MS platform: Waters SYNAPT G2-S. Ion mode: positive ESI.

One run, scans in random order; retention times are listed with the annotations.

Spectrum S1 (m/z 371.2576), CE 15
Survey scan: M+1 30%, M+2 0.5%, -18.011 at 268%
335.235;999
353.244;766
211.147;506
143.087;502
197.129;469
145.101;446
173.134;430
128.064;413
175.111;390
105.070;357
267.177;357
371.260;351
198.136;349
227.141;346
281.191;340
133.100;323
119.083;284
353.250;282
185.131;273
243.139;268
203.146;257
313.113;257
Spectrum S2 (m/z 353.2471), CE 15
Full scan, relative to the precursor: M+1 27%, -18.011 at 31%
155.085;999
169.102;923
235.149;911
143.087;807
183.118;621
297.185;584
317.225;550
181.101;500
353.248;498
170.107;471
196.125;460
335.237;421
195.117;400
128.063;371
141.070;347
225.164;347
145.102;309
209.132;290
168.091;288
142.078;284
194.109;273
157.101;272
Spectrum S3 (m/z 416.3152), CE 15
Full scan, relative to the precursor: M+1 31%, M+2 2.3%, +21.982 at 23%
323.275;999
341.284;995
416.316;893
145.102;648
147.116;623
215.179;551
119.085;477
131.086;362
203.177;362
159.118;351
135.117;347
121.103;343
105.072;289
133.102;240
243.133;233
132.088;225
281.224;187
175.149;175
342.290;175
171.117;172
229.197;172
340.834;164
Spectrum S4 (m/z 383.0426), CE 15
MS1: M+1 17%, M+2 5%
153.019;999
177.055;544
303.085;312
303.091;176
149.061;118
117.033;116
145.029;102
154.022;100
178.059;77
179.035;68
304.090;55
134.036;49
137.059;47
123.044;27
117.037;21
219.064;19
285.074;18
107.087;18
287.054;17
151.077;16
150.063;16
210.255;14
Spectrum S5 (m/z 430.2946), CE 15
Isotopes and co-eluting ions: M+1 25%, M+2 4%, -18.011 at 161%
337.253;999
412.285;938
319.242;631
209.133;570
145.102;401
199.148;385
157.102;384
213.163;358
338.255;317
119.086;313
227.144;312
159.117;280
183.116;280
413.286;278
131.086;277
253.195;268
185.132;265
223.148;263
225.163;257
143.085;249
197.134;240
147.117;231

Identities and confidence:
S1 (371.2576): Ion formula C24H35O3+; adduct and structure open. (p = 0.97). RT = 7.2 min.
Fragment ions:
- 105.070 C8H9+
- 133.100 C10H13+
- 143.087 C11H11+
- 145.101 C11H13+
- 173.134 C13H17+ loss of C11H18O3
- 175.111 C12H15O+ loss of C12H20O2
- 185.131 C14H17+ loss of C10H18O3
- 211.147 C16H19+ loss of C8H16O3
- 243.139 C16H19O2+ loss of C8H16O
- 267.177 C19H23O+ loss of C5H12O2
- 281.191 C20H25O+ loss of C4H10O2
- 335.235 C24H31O+ loss of 2 H2O
- 353.250 C24H33O2+ loss of H2O
- 371.260 precursor
S2 (353.2471): Ion formula C24H33O2+; adduct and structure open. (p = 0.99). RT = 7.1 min.
Fragment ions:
- 141.070 C11H9+
- 143.087 C11H11+
- 145.102 C11H13+
- 155.085 C12H11+ loss of C12H22O2
- 157.101 C12H13+ loss of C12H20O2
- 169.102 C13H13+ loss of C11H20O2
- 181.101 C14H13+ loss of C10H20O2
- 183.118 C14H15+ loss of C10H18O2
- 195.117 C15H15+ loss of C9H18O2
- 209.132 C16H17+ loss of C8H16O2
- 225.164 C17H21+ loss of C7H12O2
- 235.149 C18H19+ loss of C6H14O2
- 297.185 C20H25O2+ loss of C4H8
- 317.225 C24H29+ loss of 2 H2O
- 335.237 C24H31O+ loss of H2O
- 353.248 precursor
S3 (416.3152): [M+H-H2O]+ of C26H43NO4: Glycolithocholic acid, CC(CCC(=O)NCC(=O)O)C1CCC2C3CCC4CC(O)CCC4(C)C3CCC12C, or an isomer much like it. RT = 7.5 min.
Fragment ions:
- 119.085 C9H11+
- 131.086 C10H11+
- 133.102 C10H13+
- 135.117 C10H15+
- 145.102 C11H13+
- 147.116 C11H15+
- 159.118 C12H15+
- 171.117 C13H15+
- 175.149 C13H19+
- 215.179 C16H23+
- 229.197 C17H25+ loss of C9H17NO3
- 323.275 C24H35+ loss of C2H7NO3
- 341.284 C24H37O+ loss of C2H5NO2
- 416.316 precursor
Structure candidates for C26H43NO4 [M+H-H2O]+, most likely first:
- 44% Glycolithocholic acid, CC(CCC(=O)NCC(=O)O)C1CCC2C3CCC4CC(O)CCC4(C)C3CCC12C
- 3% CC(CCC(=O)O)C1CCC2C3CCC4CC(OC(=O)CN)CCC4(C)C3CCC12C
- 53% none of these
S4 (383.0426): C16H15O9S+; most likely C16H14O9S as [M+H]+. No structure assigned. RT = 5.8 min.
Fragment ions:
- 117.033 C8H5O+
- 137.059 C8H9O2+
- 145.029 C9H5O2+
- 149.061 C9H9O2+
- 153.019 C7H5O4+
- 177.055 C10H9O3+
- 179.035 C9H7O4+
- 303.085 C16H15O6+ loss of SO3
Structure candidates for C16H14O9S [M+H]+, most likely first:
- 9% Hesperetin 7-sulfate, COc1ccc(C2CC(=O)c3c(O)cc(OS(=O)(=O)O)cc3O2)cc1O
- 4% COc1cc(C2CC(=O)c3c(O)cc(OS(=O)(=O)O)cc3O2)ccc1O
- 87% none of these
S5 (430.2946): Level 2: glycocholic acid | C26H43NO6 | [M+H-2H2O]+ | CC(CCC(=O)NCC(=O)O)C1CCC2C3C(O)CC4CC(O)CCC4(C)C3CC(O)C12C. Belongs to Lipids and lipid-like molecules > Steroids and steroid derivatives. RT = 6.4 min.
Fragment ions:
- 119.086 C9H11+
- 131.086 C10H11+
- 143.085 C11H11+
- 145.102 C11H13+
- 147.117 C11H15+
- 157.102 C12H13+
- 159.117 C12H15+
- 183.116 C14H15+
- 185.132 C14H17+
- 197.134 C15H17+
- 199.148 C15H19+
- 209.133 C16H17+
- 213.163 C16H21+
- 223.148 C17H19+
- 225.163 C17H21+
- 227.144 C16H19O+
- 319.242 C24H31+ loss of C2H9NO4
- 337.253 C24H33O+ loss of C2H7NO3
- 412.285 C26H38NO3+ loss of H2O
